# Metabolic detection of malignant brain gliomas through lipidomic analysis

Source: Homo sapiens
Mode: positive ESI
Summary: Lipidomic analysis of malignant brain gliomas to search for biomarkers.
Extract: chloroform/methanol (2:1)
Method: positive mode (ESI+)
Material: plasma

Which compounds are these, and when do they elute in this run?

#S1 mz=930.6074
653.551;999,
654.557;257,
91.055;178 (C7H7+),
286.990;175,
95.086;164 (C7H11+),
81.071;161 (C6H9+),
71.086;123 (C5H11+),
67.055;108 (C5H7+),
79.055;86 (C6H7+),
93.071;84 (C7H9+),
105.070;81 (C8H9+),
131.086;80 (C10H11+),
119.086;72 (C9H11+),
117.071;71 (C9H9+)
Which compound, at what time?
Fragments are those of a phosphatidylinositol. Mass fits PI 40:5, C49H85O13P, as [M+NH4]+. Only the total of carbons and double bonds is known. Eluted at 7.84 min.

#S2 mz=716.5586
184.074;999 (C5H15NO4P+),
86.097;186 (C5H12N+),
574.492;137,
125.000;113 (C2H6O4P+),
716.561;87 (precursor),
575.494;80,
185.077;42,
71.086;22,
60.082;20
Which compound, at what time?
Level 3: PC O-32:2 | C40H78NO7P | [M+H]+. Only the total of carbons and double bonds is known. Eluted at 7.30 min.

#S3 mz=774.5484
184.074;999 (C5H15NO4P+),
385.274;265 (C18H42O6P+),
86.097;173 (C5H12N+),
390.277;125 (C24H38O4+•),
185.077;121,
125.000;100 (C2H6O4P+),
67.055;90 (C5H7+),
81.071;73 (C6H9+),
79.055;66 (C6H7+),
91.055;64 (C7H7+),
93.071;54 (C7H9+),
105.071;45 (C8H9+),
95.086;43 (C7H11+),
386.278;40
Identity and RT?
The ion is C45H77NO7P+. Class: Glycerophospholipids. Eluted at 8.51 min.

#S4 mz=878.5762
601.520;999 (C39H69O4+),
602.519;221 (C38H68NO4+),
93.070;175 (C7H9+),
95.086;173 (C7H11+),
81.071;167 (C6H9+),
107.086;149 (C8H11+),
71.086;115 (C5H11+),
67.055;106 (C5H7+),
109.102;101 (C8H13+),
85.102;98 (C6H13+),
91.055;94 (C7H7+),
79.055;45 (C6H7+),
97.102;42 (C7H13+),
119.086;42 (C9H11+)
Which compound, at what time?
The ion is C45H85NO13P+. Class: Glycerophospholipids. Eluted at 6.89 min.

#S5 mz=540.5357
540.536;999 (precursor),
256.264;535 (C16H34NO+),
311.295;506 (C20H39O2+),
283.264;282 (C18H35O2+),
284.295;186 (C18H38NO+),
88.076;143 (C4H10NO+),
102.092;60 (C5H12NO+),
70.066;59 (C4H8N+),
57.071;52 (C4H9+),
257.267;43,
71.086;38 (C5H11+),
401.434;36,
222.049;30,
88.113;30 (C5H14N+)
Identity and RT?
The ion is C34H70NO3+. Eluted at 8.19 min.

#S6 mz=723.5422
723.542;999 (precursor),
540.476;806 (C34H63NNaO2+),
86.097;640 (C5H12N+),
664.467;624,
146.982;480 (C2H5NaO4P+),
541.479;166,
665.472;144,
500.484;70,
71.074;50,
102.129;50 (C6H16N+),
149.027;36,
290.100;34,
280.265;33 (C18H34NO+),
428.718;31
Annotation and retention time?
Ion C39H77N2NaO6P+, likely [M+Na]+ of C39H77N2O6P; structure open. Class: Sphingolipids. Eluted at 6.06 min.

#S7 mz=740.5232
184.074;999 (C5H15NO4P+),
599.506;703 (C39H67O4+),
81.071;305 (C6H9+),
67.055;282 (C5H7+),
86.097;225 (C5H12N+),
95.086;202 (C7H11+),
600.505;153,
93.070;142 (C7H9+),
59.061;116,
125.000;74 (C2H6O4P+),
109.102;64 (C8H13+),
525.998;42,
69.071;41 (C5H9+),
60.082;39
What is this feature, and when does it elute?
The ion is C41H75NO8P+. Class: Glycerophospholipids. Eluted at 7.25 min.

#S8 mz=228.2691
228.269;999 (precursor),
102.128;402,
60.082;163,
95.086;84,
186.060;81,
84.961;80,
59.061;70,
109.102;66,
106.066;55,
67.055;49,
81.071;45,
97.101;43 (C7H13+),
88.113;42,
146.917;40
What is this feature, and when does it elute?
The ion is C15H34N+. Eluted at 5.13 min.

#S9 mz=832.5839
184.074;999 (C5H15NO4P+),
86.097;280 (C5H12N+),
125.000;135 (C2H6O4P+),
832.585;74 (precursor),
146.982;66,
60.082;31,
104.108;25,
772.491;23,
185.077;20
Annotation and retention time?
[M+H]+ of PC 40:7, C48H82NO8P. Eluted at 7.23 min.

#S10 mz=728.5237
184.074;999 (C5H15NO4P+),
125.000;172 (C2H6O4P+),
86.097;171 (C5H12N+),
596.487;49,
642.644;45,
453.105;40,
357.197;38,
57.973;37,
280.067;36,
155.170;35,
60.082;34,
89.055;34
Annotation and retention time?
phosphatidylcholine; PC 32:3; C40H74NO8P; [M+H]+. Eluted at 5.53 min.

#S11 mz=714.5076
573.489;999 (C37H65O4+),
184.074;409 (C5H15NO4P+),
95.086;196 (C7H11+),
574.493;155,
67.055;151 (C5H7+),
81.071;143 (C6H9+),
93.071;116 (C7H9+),
57.071;109 (C4H9+),
71.086;105 (C5H11+),
83.086;64 (C6H11+),
79.055;63 (C6H7+),
85.102;55 (C6H13+),
109.102;53 (C8H13+),
69.071;52 (C5H9+)
Identity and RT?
The ion is C39H73NO8P+. Eluted at 7.28 min.

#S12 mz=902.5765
625.520;999,
626.523;254,
67.055;175 (C5H7+),
95.086;156 (C7H11+),
91.055;146 (C7H7+),
81.071;70 (C6H9+),
93.071;66 (C7H9+),
339.290;62 (C21H39O3+),
105.070;61 (C8H9+),
625.421;53,
121.102;49 (C9H13+),
119.086;49 (C9H11+),
85.102;46 (C6H13+),
71.086;44 (C5H11+)
Which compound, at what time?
[M+NH4]+ of PI 38:5, C47H81O13P (rule-based lipid annotation). Eluted at 6.36 min.

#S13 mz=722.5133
359.259;999 (C23H35O3+),
364.262;595 (C18H39NO4P+),
93.071;420 (C7H9+),
79.055;353 (C6H7+),
81.071;349 (C6H9+),
91.055;348 (C7H7+),
67.055;280,
102.129;275,
131.086;252 (C10H11+),
95.087;233 (C7H11+),
119.086;218 (C9H11+),
266.286;217 (C18H36N+),
59.061;181,
107.086;178 (C8H11+)
Annotation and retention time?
Level 3: C41H72NO7P | [M+H]+ | PE O-36:6 or isomer. Sum composition; the individual chains are not resolved. (ether phosphatidylethanolamine). Eluted at 7.79 min.

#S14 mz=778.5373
146.982;999 (C2H5NaO4P+),
778.536;604 (precursor),
86.097;463 (C5H12N+),
719.463;238 (C39H69NaO8P+),
595.471;230,
184.074;140,
95.086;135 (C7H11+),
79.055;109 (C6H7+),
57.071;107 (C4H9+),
81.071;103 (C6H9+),
67.055;90 (C5H7+),
93.071;50 (C7H9+),
71.074;46,
573.487;42 (C35H66NaO4+)
Which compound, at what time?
Ion C42H78NNaO8P+, likely [M+Na]+ of C42H78NO8P; structure open. Class: Glycerophospholipids. Eluted at 6.88 min.

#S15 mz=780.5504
146.982;999 (C2H5NaO4P+),
780.552;655 (precursor),
184.074;598,
86.097;539 (C5H12N+),
597.486;251,
721.479;239,
81.071;165 (C6H9+),
95.086;156 (C7H11+),
67.055;122 (C5H7+),
575.505;89,
125.000;74,
71.086;68 (C5H11+),
57.071;65 (C4H9+),
71.074;59
What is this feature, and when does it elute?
Ion C42H80NNaO8P+, likely [M+Na]+ of C42H80NO8P; structure open. Class: Glycerophospholipids. Eluted at 7.96 min.

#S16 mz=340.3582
340.358;999 (precursor),
60.045;170 (C2H6NO+),
92.084;40,
89.060;38,
57.071;38 (C4H9+)
Identity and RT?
The ion is C22H46NO+. Eluted at 6.19 min.
Possible structures for C22H45NO [M+H]+ (probability): N-icosylacetamide, CCCCCCCCCCCCCCCCCCCCNC(C)=O, p=0.12 | N-icosan-2-ylacetamide, CCCCCCCCCCCCCCCCCCC(C)NC(C)=O, p=0.10 | Docosanamide, CCCCCCCCCCCCCCCCCCCCCC(N)=O, p=0.03 | not listed, p=0.75

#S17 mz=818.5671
184.074;999,
86.097;347 (C5H12N+),
146.982;257 (C2H5NaO4P+),
635.505;85,
125.000;85,
759.496;76 (C42H73NaO8P+),
92.084;41,
760.476;24,
71.074;24,
185.078;23,
569.225;23,
466.364;22,
95.086;21
Identity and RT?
The ion is C45H82NNaO8P+. Class: Glycerophospholipids. Another ion of the same compound would help confirm this. Eluted at 8.54 min.

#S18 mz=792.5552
184.074;999 (C5H15NO4P+),
86.097;193 (C5H12N+),
125.000;108 (C2H6O4P+),
792.554;76 (precursor),
60.082;60 (C3H10N+),
92.085;24
What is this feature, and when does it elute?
The ion is C45H79NO8P+. Class: Glycerophospholipids. Eluted at 6.51 min.

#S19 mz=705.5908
184.074;999 (C5H15NO4P+),
86.097;159 (C5H12N+),
125.000;104 (C2H6O4P+),
705.593;34 (precursor),
60.082;31,
185.078;28
Which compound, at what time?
Fragments are those of a sphingomyelin. Mass fits SM 34:0;O2, C39H81N2O6P, as [M+H]+. Sum composition; the individual chains are not resolved. Eluted at 7.94 min.

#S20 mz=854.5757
577.521;999 (C37H69O4+),
95.086;229 (C7H11+),
81.071;169 (C6H9+),
578.522;149,
69.071;143 (C5H9+),
71.086;142 (C5H11+),
83.086;142 (C6H11+),
184.074;123,
67.055;108 (C5H7+),
109.102;105 (C8H13+),
85.102;95 (C6H13+),
97.102;86 (C7H13+),
135.117;64 (C10H15+),
239.237;62
What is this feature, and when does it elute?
[M+NH4]+ of PI 34:1, C43H81O13P (rule-based lipid annotation). Only the total of carbons and double bonds is known. Eluted at 7.62 min.

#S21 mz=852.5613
575.504;999,
95.086;256 (C7H11+),
81.071;234 (C6H9+),
67.055;199 (C5H7+),
576.508;179,
109.102;118 (C8H13+),
71.086;109 (C5H11+),
83.086;93 (C6H11+),
85.102;74 (C6H13+),
69.071;69 (C5H9+),
123.117;56 (C9H15+),
97.102;53 (C7H13+),
93.071;51 (C7H9+),
79.055;45 (C6H7+)
Identity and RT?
Fragments are those of a phosphatidylinositol. Mass fits PI 34:2, C43H79O13P, as [M+NH4]+. Eluted at 6.47 min.

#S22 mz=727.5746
727.575;999 (precursor),
146.982;773 (C2H5NaO4P+),
668.499;671,
544.506;568,
86.097;540 (C5H12N+),
522.529;109 (C34H68NO2+),
398.903;74,
325.934;73,
721.211;68,
208.852;60,
71.074;60,
232.869;59,
88.113;56 (C5H14N+),
90.017;55
Annotation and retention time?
Ion C39H81N2NaO6P+, likely [M+Na]+ of C39H81N2O6P; structure open. Eluted at 8.09 min.

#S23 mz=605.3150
279.115;999,
605.317;777 (precursor),
223.052;743 (C11H12O3P+),
57.071;470 (C4H9+),
335.178;453,
271.206;353,
147.117;299 (C11H15+),
215.143;194,
159.081;176 (C11H11O+),
297.125;154,
241.063;147,
147.021;92 (C5H8O3P+),
343.086;86,
225.068;79
What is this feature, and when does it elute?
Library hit: Bis (2,4-di-tert-butylphenyl) pentaerythritol diphosphite; C33H50O6P2; [M+H]+; O(c1ccc(C(C)(C)C)cc1C(C)(C)C)P1OCC2(COP(Oc3ccc(C(C)(C)C)cc3C(C)(C)C)OC2)CO1. Regioisomers cannot be ruled out by MS2. Eluted at 7.86 min.
